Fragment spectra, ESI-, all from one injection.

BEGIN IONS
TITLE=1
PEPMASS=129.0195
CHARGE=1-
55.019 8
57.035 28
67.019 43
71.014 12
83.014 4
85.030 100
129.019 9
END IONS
Likely formula C5H6O4 ([M-H]-, ion C5H5O4-). CE 27.5.
Fragment ions: 129.019 precursor; 85.030 C4H5O2- loss of CO2; 71.014 C3H3O2- loss of C2H2O2; 67.019 C4H3O- loss of CH2O3; 57.035 C3H5O- loss of C2O3; 55.019 C3H3O- loss of C2H2O3
Candidates for C5H6O4 [M-H]-, with the chance of each: 2-hydroxy-4-oxopent-2-enoic acid, CC(=O)C=C(O)C(=O)O, p=11%; 3-hydroxy-2,3-dihydrofuran-5-carboxylic acid, O=C(O)C1=CC(O)CO1, p=10%; 1-hydroxy-3-oxocyclobutane-1-carboxylic acid, O=C1CC(O)(C(=O)O)C1, p=6%; something else, p=73%

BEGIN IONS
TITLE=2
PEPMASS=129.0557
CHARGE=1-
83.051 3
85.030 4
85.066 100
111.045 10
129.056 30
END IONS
Composition C6H9O3-; not identified further. CE 27.5.
Fragment ions: 129.056 precursor; 111.045 C6H7O2- loss of H2O; 85.066 C5H9O- loss of CO2; 85.030 C4H5O2- loss of C2H4O

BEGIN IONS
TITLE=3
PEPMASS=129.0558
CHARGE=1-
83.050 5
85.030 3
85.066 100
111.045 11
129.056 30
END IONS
Composition C6H9O3-; not identified further. CE 27.5.
Fragment ions: 129.056 precursor; 111.045 C6H7O2- loss of H2O; 85.066 C5H9O- loss of CO2; 83.050 C5H7O- loss of CH2O2

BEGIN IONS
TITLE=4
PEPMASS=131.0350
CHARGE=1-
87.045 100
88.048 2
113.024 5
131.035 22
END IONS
Likely formula C5H8O4 ([M-H]-, ion C5H7O4-). CE 27.5.
Fragment ions: 131.035 precursor; 113.024 C5H5O3- loss of H2O; 87.045 C4H7O2- loss of CO2
Candidates for C5H8O4 [M-H]-, with the chance of each: Methylsuccinic acid, CC(CC(=O)O)C(=O)O, p=33%; Glutaric acid, O=C(O)CCCC(=O)O, p=16%; something else, p=51%

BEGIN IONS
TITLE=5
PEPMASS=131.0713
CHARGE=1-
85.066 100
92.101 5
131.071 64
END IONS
Composition C6H11O3-; not identified further. CE 27.5.
Fragment ions: 131.071 precursor; 85.066 C5H9O- loss of CH2O2

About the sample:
Study organism: Cercis glabra
Instrument: Q Exactive
Dataset: Reference metabolome of Cercis glabra, several tissues, redundant spectra removed
